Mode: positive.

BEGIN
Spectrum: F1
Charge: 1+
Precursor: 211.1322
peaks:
1) 55.054;410 (C4H7+)
2) 67.054;347 (C5H7+)
3) 70.065;245
4) 79.054;308 (C6H7+)
5) 81.033;1000 (C5H5O+)
6) 81.070;389 (C6H9+)
7) 83.049;492 (C5H7O+)
8) 83.085;446 (C6H11+)
9) 91.054;367 (C7H7+)
10) 95.049;396 (C6H7O+)
11) 105.070;297 (C8H9+)
12) 119.085;283 (C9H11+)
13) 175.111;266 (C12H15O+)
14) 193.122;656 (C12H17O2+)
END
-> Level 4: C12H19O3+. RT 161 s.

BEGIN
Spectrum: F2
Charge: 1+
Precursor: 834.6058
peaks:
1) 81.070;62 (C6H9+)
2) 95.085;61 (C7H11+)
3) 105.070;69 (C8H9+)
4) 107.085;73 (C8H11+)
5) 119.085;72 (C9H11+)
6) 133.101;65 (C10H13+)
7) 145.101;94 (C11H13+)
8) 147.116;61 (C11H15+)
9) 159.116;89 (C12H15+)
10) 199.147;67 (C15H19+)
11) 213.163;94 (C16H21+)
12) 355.262;1000 (C24H35O2+)
13) 373.272;698 (C24H37O3+)
14) 426.320;204 (C24H44NO5+)
END
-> The ion is C48H84NO10+. RT 162 s.

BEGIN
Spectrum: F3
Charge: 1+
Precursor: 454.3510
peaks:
1) 60.081;29 (C3H10N+)
2) 67.054;25 (C5H7+)
3) 70.993;29
4) 72.081;63 (C4H10N+)
5) 81.070;35 (C6H9+)
6) 85.028;171 (C4H5O2+)
7) 95.086;32 (C7H11+)
8) 119.085;29 (C9H11+)
9) 147.044;31 (C9H7O2+)
10) 184.072;23 (C9H12O4+•)
11) 282.278;32 (C18H36NO+)
12) 355.262;114 (C24H35O2+)
13) 373.271;66
14) 454.355;1000 (precursor)
END
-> CAR 19:2;O, C26H47NO5, [M+H]+; acylcarnitine by its class-specific fragments. Only the carbons, unsaturation and extra oxygens of the chain are known. RT 162 s.

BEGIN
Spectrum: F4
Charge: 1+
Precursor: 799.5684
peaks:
1) 81.070;109 (C6H9+)
2) 93.070;88 (C7H9+)
3) 95.085;105 (C7H11+)
4) 105.069;135 (C8H9+)
5) 107.085;123 (C8H11+)
6) 119.085;125 (C9H11+)
7) 133.101;103 (C10H13+)
8) 145.101;144 (C11H13+)
9) 147.116;87 (C11H15+)
10) 159.116;122 (C12H15+)
11) 199.147;93 (C15H19+)
12) 213.163;117 (C16H21+)
13) 355.262;1000 (C24H35O2+)
14) 373.272;582 (C24H37O3+)
END
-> The ion is C48H79O9+. This ion alone may not settle the call. RT 162 s.

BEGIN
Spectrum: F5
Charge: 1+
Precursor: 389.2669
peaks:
1) 81.070;264 (C6H9+)
2) 85.028;392 (C4H5O2+)
3) 93.070;237 (C7H9+)
4) 95.085;295 (C7H11+)
5) 105.070;265 (C8H9+)
6) 107.085;209 (C8H11+)
7) 135.117;193 (C10H15+)
8) 145.101;214 (C11H13+)
9) 157.101;247 (C12H13+)
10) 159.116;229 (C12H15+)
11) 335.236;341 (C24H31O+)
12) 353.246;1000 (C24H33O2+)
13) 371.257;582 (C24H35O3+)
14) 389.266;242 (precursor)
END
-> The ion is C24H37O4+. Class: Steroids and steroid derivatives. RT 162 s.

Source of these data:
Organism: Mus musculus
Mass spectrometer: Q Exactive
Method: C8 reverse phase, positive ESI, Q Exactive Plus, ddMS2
Stomach position: right
Health: Chagas disease (infected)
Material: stomach tissue
Time: 12 days
Data set: Mice GIMap Stomach Positive
Repository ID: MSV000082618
